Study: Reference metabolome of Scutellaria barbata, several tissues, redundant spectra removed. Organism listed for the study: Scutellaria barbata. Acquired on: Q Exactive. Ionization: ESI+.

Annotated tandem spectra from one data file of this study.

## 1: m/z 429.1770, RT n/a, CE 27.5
59.0485 | 22 [C3H7O+]; 60.0565 | 250; 70.0659 | 539 [C4H8N+]; 71.0499 | 102 [C4H7O+]; 72.0815 | 91 [C4H10N+]; 81.0341 | 18; 86.0607 | 21; 86.0719 | 32 [C3H8N3+]; 87.0798 | 78 [C5H11O+]; 97.0766 | 40 [C5H9N2+]; 103.0544 | 58 [C8H7+]; 112.0871 | 29 [C5H10N3+]; 113.0714 | 19; 114.1029 | 63 [C5H12N3+]; 116.0709 | 67 [C5H10NO2+]; 130.0975 | 394 [C5H12N3O+]; 131.0492 | 140 [C9H7O+]; 158.0926 | 114 [C6H12N3O2+]; 167.0216 | 21; 168.0294 | 61 [C7H6NO4+]; 180.0291 | 28 [C8H6NO4+]; 192.0654 | 43 [C10H10NO3+]; 195.0296 | 20; 220.0603 | 328 [C11H10NO4+]; 222.0760 | 108 [C11H12NO4+]; 266.0660 | 112 [C12H12NO6+]; 272.0898 | 23; 280.0815 | 22 [C13H14NO6+]; 281.0812 | 22 [C17H13O4+]; 308.0900 | 24; 324.1228 | 262 [C19H18NO4+]; 325.1251 | 22; 326.1393 | 45 [C19H20NO4+]; 370.1280 | 109; 412.1474 | 60; 429.1767 | 1000 [C21H25N4O6+ (precursor)]
Identity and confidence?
C21H25N4O6+; most likely C21H24N4O6 as [M+H]+. No structure assigned.

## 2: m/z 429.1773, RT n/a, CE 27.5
59.0487 | 128 [C3H7O+]; 60.0565 | 256; 70.0659 | 749 [C4H8N+]; 71.0500 | 90 [C4H7O+]; 72.0815 | 21; 86.0720 | 170 [C3H8N3+]; 87.0798 | 420 [C5H11O+]; 88.0765 | 22; 103.0547 | 28; 112.0875 | 70 [C5H10N3+]; 114.1029 | 19; 116.0710 | 137 [C5H10NO2+]; 119.0689 | 24; 130.0652 | 106 [C9H8N+]; 130.0976 | 444 [C5H12N3O+]; 131.0493 | 30 [C9H7O+]; 149.0234 | 115 [C8H5O3+]; 158.0926 | 352 [C6H12N3O2+]; 159.1002 | 108; 167.0214 | 92 [C7H5NO4+•]; 168.0292 | 27; 185.0316 | 36 [C5H5N4O4+]; 192.0648 | 23; 193.0501 | 91; 220.0605 | 319 [C11H10NO4+]; 237.0750 | 23; 271.0836 | 29; 324.1232 | 404 [C19H18NO4+]; 325.0446 | 21; 325.1240 | 22; 370.1280 | 94; 385.0927 | 33; 395.1224 | 26; 411.1655 | 46 [C21H23N4O5+]; 412.1514 | 86 [C21H22N3O6+]; 429.1764 | 1000 [C21H25N4O6+ (precursor)]
Identity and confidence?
C21H25N4O6+; most likely C21H24N4O6 as [M+H]+. No structure assigned.

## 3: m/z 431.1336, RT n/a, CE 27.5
86.0969 | 68; 119.0495 | 47 [C8H7O+]; 121.0286 | 682 [C7H5O2+]; 137.0231 | 46 [C7H5O3+]; 145.0282 | 39 [C9H5O2+]; 147.0439 | 71 [C9H7O2+]; 163.0382 | 38 [C9H7O3+]; 195.0655 | 70 [C10H11O4+]; 239.0700 | 49 [C15H11O3+]; 255.0650 | 258 [C15H11O4+]; 267.0655 | 67 [C16H11O4+]; 269.0451 | 61 [C15H9O5+]; 270.0525 | 42; 271.0598 | 383 [C15H11O5+]; 281.0444 | 58 [C16H9O5+]; 283.0602 | 72 [C16H11O5+]; 283.0962 | 68 [C17H15O4+]; 285.0752 | 138 [C16H13O5+]; 298.0832 | 40; 299.0552 | 44 [C16H11O6+]; 299.0915 | 72 [C17H15O5+]; 307.0965 | 53 [C19H15O4+]; 309.1126 | 42 [C19H17O4+]; 311.0915 | 65 [C18H15O5+]; 313.1072 | 90 [C18H17O5+]; 325.1060 | 68; 337.0756 | 50; 337.1078 | 47 [C20H17O5+]; 339.0863 | 188 [C19H15O6+]; 344.1259 | 52; 353.1015 | 80 [C20H17O6+]; 354.1092 | 186 [C20H18O6+•]; 371.1118 | 52 [C20H19O7+]; 372.1200 | 315 [C20H20O7+•]; 413.1216 | 91; 431.1336 | 1000 [C22H23O9+ (precursor)]
What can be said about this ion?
C22H23O9+; most likely C22H22O9 as [M+H]+. No structure assigned.

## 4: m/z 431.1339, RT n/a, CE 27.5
67.0186 | 183 [C4H3O+]; 68.9978 | 134 [C3HO2+]; 119.0494 | 103 [C8H7O+]; 121.0286 | 1000 [C7H5O2+]; 131.0494 | 87 [C9H7O+]; 137.0235 | 188 [C7H5O3+]; 145.0284 | 210 [C9H5O2+]; 163.0388 | 400 [C9H7O3+]; 187.0387 | 132 [C11H7O3+]; 201.0546 | 142 [C12H9O3+]; 217.0855 | 152 [C13H13O3+]; 219.0649 | 320 [C12H11O4+]; 229.0493 | 123 [C13H9O4+]; 247.0598 | 244 [C13H11O5+]; 255.0659 | 87 [C15H11O4+]; 257.0443 | 279 [C14H9O5+]; 273.0392 | 300 [C14H9O6+]; 283.0961 | 86 [C17H15O4+]; 285.0397 | 171 [C15H9O6+]; 307.0595 | 91; 307.0961 | 114 [C19H15O4+]; 308.0669 | 108; 309.1115 | 290 [C19H17O4+]; 311.0545 | 100 [C17H11O6+]; 319.0968 | 226 [C20H15O4+]; 335.0910 | 292 [C20H15O5+]; 337.1067 | 692 [C20H17O5+]; 341.1031 | 95 [C19H17O6+]; 353.1014 | 102 [C20H17O6+]; 363.0860 | 470 [C21H15O6+]; 369.0955 | 192; 371.1123 | 329 [C20H19O7+]; 381.0965 | 988 [C21H17O7+]; 399.1073 | 381 [C21H19O8+]; 413.1225 | 599 [C22H21O8+]; 431.1329 | 205 [C22H23O9+ (precursor)]
Best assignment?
Composition C22H23O9+; not identified further.

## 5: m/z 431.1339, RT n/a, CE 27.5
67.0551 | 152 [C5H7+]; 68.9980 | 37; 69.0706 | 46 [C5H9+]; 71.0500 | 49 [C4H7O+]; 91.0542 | 39; 99.0809 | 102 [C6H11O+]; 105.0703 | 49 [C8H9+]; 117.0698 | 48 [C9H9+]; 119.0493 | 53 [C8H7O+]; 121.0287 | 326 [C7H5O2+]; 145.0285 | 68 [C9H5O2+]; 145.0649 | 49 [C10H9O+]; 151.0390 | 67 [C8H7O3+]; 163.0391 | 55 [C9H7O3+]; 167.0343 | 38; 173.0598 | 53 [C11H9O2+]; 197.0600 | 32; 239.0706 | 52 [C15H11O3+]; 251.0703 | 50 [C16H11O3+]; 253.0498 | 75 [C15H9O4+]; 255.0649 | 64 [C15H11O4+]; 267.0650 | 104 [C16H11O4+]; 273.0396 | 71 [C14H9O6+]; 277.0860 | 328 [C18H13O3+]; 291.1013 | 83 [C19H15O3+]; 293.1171 | 531 [C19H17O3+]; 309.1122 | 64 [C19H17O4+]; 319.0970 | 100 [C20H15O4+]; 337.1062 | 50; 353.1020 | 35; 381.0955 | 46; 399.1074 | 656 [C21H19O8+]; 400.1117 | 52; 413.1230 | 1000 [C22H21O8+]; 414.1264 | 87; 431.1339 | 99 [C22H23O9+ (precursor)]
What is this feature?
Composition C22H23O9+; not identified further.

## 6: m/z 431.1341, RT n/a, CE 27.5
68.9978 | 33 [C3HO2+]; 121.0287 | 34 [C7H5O2+]; 137.0234 | 344 [C7H5O3+]; 145.0649 | 26 [C10H9O+]; 147.0440 | 32 [C9H7O2+]; 161.0237 | 35 [C9H5O3+]; 168.0293 | 24; 173.0600 | 30 [C11H9O2+]; 179.0343 | 30 [C9H7O4+]; 191.0706 | 34 [C11H11O3+]; 255.0654 | 96 [C15H11O4+]; 269.0811 | 36 [C16H13O4+]; 281.0810 | 31 [C17H13O4+]; 283.0606 | 109 [C16H11O5+]; 283.0967 | 129 [C17H15O4+]; 285.0762 | 36 [C16H13O5+]; 293.0812 | 39 [C18H13O4+]; 296.0675 | 64 [C17H12O5+•]; 297.0748 | 36; 297.1122 | 78 [C18H17O4+]; 307.0957 | 47; 309.0759 | 32 [C18H13O5+]; 311.0909 | 127 [C18H15O5+]; 313.1071 | 61 [C18H17O5+]; 325.1074 | 80 [C19H17O5+]; 329.0667 | 43 [C17H13O7+]; 341.1019 | 124 [C19H17O6+]; 353.1019 | 43 [C20H17O6+]; 357.0960 | 68; 367.1174 | 45 [C21H19O6+]; 369.0972 | 71 [C20H17O7+]; 381.0978 | 61 [C21H17O7+]; 385.1275 | 155 [C21H21O7+]; 413.1233 | 350 [C22H21O8+]; 414.1266 | 27; 431.1336 | 1000 [C22H23O9+ (precursor)]
Identity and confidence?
Composition C22H23O9+; not identified further.

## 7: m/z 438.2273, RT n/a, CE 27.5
80.0501 | 33; 96.0449 | 26; 124.0394 | 1000 [C6H6NO2+]; 125.0428 | 16; 438.2273 | 82 [C26H32NO5+ (precursor)]
Annotation?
C26H32NO5+; most likely C26H31NO5 as [M+H]+. No structure assigned.
Chance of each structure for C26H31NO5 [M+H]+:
- C=C1CCC2C(C)(COC(=O)c3cccnc3)C(O)CCC2(C)C1C=CC1=CCOC1=O 0.19
- C=C1CCC2C(C)(CO)C(OC(=O)c3cccnc3)CCC2(C)C1CC=C1C=COC1=O 0.04
- CC1=CCCC2C(C)(C=CC3=CC(=O)OC3)C(C)C(O)C(OC(=O)c3cccnc3)C12C (in silico) 0.03
- not listed 0.74

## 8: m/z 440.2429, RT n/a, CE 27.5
80.0501 | 31; 81.0706 | 10; 95.0860 | 18; 96.0449 | 26; 105.0701 | 16; 109.1014 | 11; 119.0858 | 12; 124.0394 | 1000 [C6H6NO2+]; 125.0429 | 20; 133.1011 | 23; 299.2008 | 12; 440.2427 | 135 [C26H34NO5+ (precursor)]
Which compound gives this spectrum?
Composition C26H34NO5+; not identified further.

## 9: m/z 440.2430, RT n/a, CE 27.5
55.0551 | 16; 67.0550 | 29; 69.0343 | 177 [C4H5O+]; 78.0345 | 16; 80.0502 | 31; 81.0705 | 20; 83.0498 | 28; 91.0548 | 20; 93.0704 | 19; 95.0860 | 23; 96.0449 | 23; 105.0702 | 22; 106.0291 | 25; 107.0859 | 22; 113.0600 | 158 [C6H9O2+]; 119.0857 | 27; 124.0395 | 1000 [C6H6NO2+]; 125.0429 | 19; 131.0856 | 24; 133.1013 | 24; 143.0857 | 18; 145.1011 | 31; 157.1012 | 28; 159.1168 | 30; 169.1011 | 22; 171.1166 | 26; 183.1169 | 25; 185.1326 | 26; 197.1325 | 18; 211.1480 | 36; 213.1636 | 33; 229.1590 | 25; 281.1899 | 35; 299.2003 | 50 [C20H27O2+]; 328.1905 | 25; 440.2428 | 96 [C26H34NO5+ (precursor)]
Identity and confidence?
Precursor ion composition C26H34NO5+; no structure assigned.

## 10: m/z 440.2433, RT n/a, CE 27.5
80.0501 | 28; 96.0448 | 18; 106.0291 | 10; 124.0394 | 1000 [C6H6NO2+]; 125.0427 | 16; 299.1999 | 13; 440.2371 | 20
What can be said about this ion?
Composition C26H34NO5+; not identified further.

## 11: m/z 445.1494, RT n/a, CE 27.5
65.0394 | 46 [C5H5+]; 69.0342 | 77 [C4H5O+]; 81.0341 | 79 [C5H5O+]; 81.0706 | 46 [C6H9+]; 85.0289 | 44 [C4H5O2+]; 91.0546 | 37; 95.0861 | 40 [C7H11+]; 105.0702 | 38; 109.0287 | 54 [C6H5O2+]; 111.0443 | 34; 121.0286 | 1000 [C7H5O2+]; 127.0391 | 98 [C6H7O3+]; 151.0755 | 39; 163.0392 | 38; 207.0651 | 35; 265.0876 | 44; 267.0649 | 35; 279.1013 | 118 [C18H15O3+]; 281.1162 | 49; 293.0803 | 141 [C18H13O4+]; 297.1119 | 49 [C18H17O4+]; 307.0960 | 120 [C19H15O4+]; 309.0754 | 38; 323.0923 | 45 [C19H15O5+]; 325.1084 | 49 [C19H17O5+]; 335.0920 | 58 [C20H15O5+]; 341.1379 | 71 [C20H21O5+]; 351.0861 | 152 [C20H15O6+]; 363.0877 | 54 [C21H15O6+]; 367.1180 | 110 [C21H19O6+]; 385.1275 | 74 [C21H21O7+]; 395.1124 | 688 [C22H19O7+]; 396.1152 | 52; 413.1226 | 42 [C22H21O8+]; 427.1396 | 81 [C23H23O8+]; 445.1488 | 192 [C23H25O9+ (precursor)]
Best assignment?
C23H25O9+; most likely C23H24O9 as [M+H]+. No structure assigned.

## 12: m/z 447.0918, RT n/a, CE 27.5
103.0546 | 20; 123.0078 | 67; 169.0131 | 16; 225.0540 | 10; 253.0493 | 29; 271.0597 | 1000 [C15H11O5+]; 272.0630 | 42
Which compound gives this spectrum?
C21H19O11+; most likely C21H18O11 as [M+H]+. No structure assigned.

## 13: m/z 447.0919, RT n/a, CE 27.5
71.0135 | 11; 73.0291 | 18; 85.0290 | 38; 95.0132 | 11; 103.0546 | 14; 113.0235 | 15; 123.0078 | 52; 141.0182 | 10; 167.0338 | 40 [C8H7O4+]; 169.0129 | 14; 225.0550 | 10; 253.0498 | 25; 271.0598 | 1000 [C15H11O5+]; 272.0631 | 41; 285.0754 | 160 [C16H13O5+]; 447.0906 | 26 [C21H19O11+ (precursor)]
What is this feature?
C21H19O11+; most likely C21H18O11 as [M+H]+. No structure assigned.

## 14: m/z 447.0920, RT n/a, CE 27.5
103.0547 | 17; 123.0079 | 61; 169.0135 | 17; 253.0495 | 25; 271.0600 | 1000 [C15H11O5+]; 272.0632 | 36
Annotation?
C21H19O11+; most likely C21H18O11 as [M+H]+. No structure assigned.

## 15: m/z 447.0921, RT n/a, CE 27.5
119.0493 | 16; 153.0182 | 38; 271.0598 | 1000 [C15H11O5+]; 272.0630 | 41; 447.0921 | 19 [C21H19O11+ (precursor)]
What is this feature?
C21H19O11+; most likely C21H18O11 as [M+H]+. No structure assigned. Likely class: Isoflavonoids.
Chance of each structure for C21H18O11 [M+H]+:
- O=C(O)C1OC(Oc2cc(O)c3c(=O)c(-c4ccc(O)cc4)coc3c2)C(O)C(O)C1O 0.16
- not listed 0.84

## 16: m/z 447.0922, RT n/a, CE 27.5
68.9977 | 97 [C3HO2+]; 83.0134 | 219 [C4H3O2+]; 95.0497 | 153 [C6H7O+]; 107.0495 | 97 [C7H7O+]; 121.0286 | 259 [C7H5O2+]; 121.0649 | 136 [C8H9O+]; 123.0441 | 122 [C7H7O2+]; 133.0285 | 107 [C8H5O2+]; 147.0439 | 198 [C9H7O2+]; 151.0390 | 132 [C8H7O3+]; 165.0184 | 100 [C8H5O4+]; 169.0135 | 140 [C7H5O5+]; 179.0338 | 200 [C9H7O4+]; 181.0130 | 732 [C8H5O5+]; 193.0131 | 357 [C9H5O5+]; 199.0236 | 817 [C8H7O6+]; 207.0286 | 335 [C10H7O5+]; 217.0134 | 104; 219.0284 | 164 [C11H7O5+]; 234.0158 | 118 [C11H6O6+•]; 235.0235 | 1000 [C11H7O6+]; 245.0077 | 96; 247.0236 | 746 [C12H7O6+]; 252.0266 | 141 [C11H8O7+•]; 263.0186 | 161 [C12H7O7+]; 265.0343 | 664 [C12H9O7+]; 291.0133 | 187 [C13H7O8+]; 301.0705 | 875 [C16H13O6+]; 309.0237 | 187 [C13H9O9+]; 313.0704 | 275 [C17H13O6+]; 327.0341 | 312 [C13H11O10+]; 354.0728 | 198 [C19H14O7+•]; 355.0809 | 446 [C19H15O7+]; 367.0811 | 218 [C20H15O7+]; 385.0906 | 107; 429.0812 | 311 [C21H17O10+]
Which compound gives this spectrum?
Composition C21H19O11+; not identified further.

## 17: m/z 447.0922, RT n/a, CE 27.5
68.9978 | 79 [C3HO2+]; 83.0133 | 178 [C4H3O2+]; 95.0497 | 129 [C6H7O+]; 107.0497 | 78 [C7H7O+]; 121.0286 | 239 [C7H5O2+]; 121.0651 | 105 [C8H9O+]; 123.0440 | 104 [C7H7O2+]; 147.0442 | 209 [C9H7O2+]; 151.0391 | 103 [C8H7O3+]; 169.0129 | 143 [C7H5O5+]; 179.0340 | 193 [C9H7O4+]; 181.0130 | 581 [C8H5O5+]; 193.0133 | 354 [C9H5O5+]; 199.0237 | 723 [C8H7O6+]; 207.0289 | 316 [C10H7O5+]; 217.0131 | 77; 219.0288 | 165 [C11H7O5+]; 234.0161 | 109 [C11H6O6+•]; 235.0236 | 1000 [C11H7O6+]; 236.0308 | 77; 245.0076 | 88; 247.0237 | 668 [C12H7O6+]; 252.0265 | 124 [C11H8O7+•]; 263.0189 | 167 [C12H7O7+]; 265.0343 | 698 [C12H9O7+]; 291.0135 | 175 [C13H7O8+]; 301.0706 | 878 [C16H13O6+]; 309.0240 | 174 [C13H9O9+]; 313.0704 | 253 [C17H13O6+]; 327.0344 | 286 [C13H11O10+]; 354.0735 | 180 [C19H14O7+•]; 355.0811 | 483 [C19H15O7+]; 367.0809 | 222 [C20H15O7+]; 385.0917 | 112 [C20H17O8+]; 411.0716 | 95 [C21H15O9+]; 429.0814 | 267 [C21H17O10+]
Which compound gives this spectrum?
Composition C21H19O11+; not identified further.

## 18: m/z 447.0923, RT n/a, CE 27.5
91.0547 | 31; 103.0546 | 10; 119.0494 | 12; 131.0491 | 13; 153.0182 | 251 [C7H5O4+]; 270.0523 | 44; 271.0599 | 1000 [C15H11O5+]; 272.0633 | 43; 285.0754 | 98 [C16H13O5+]; 447.0885 | 20 [C21H19O11+ (precursor)]
Which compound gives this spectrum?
Best ion formula, uncertain: C21H19O11+.
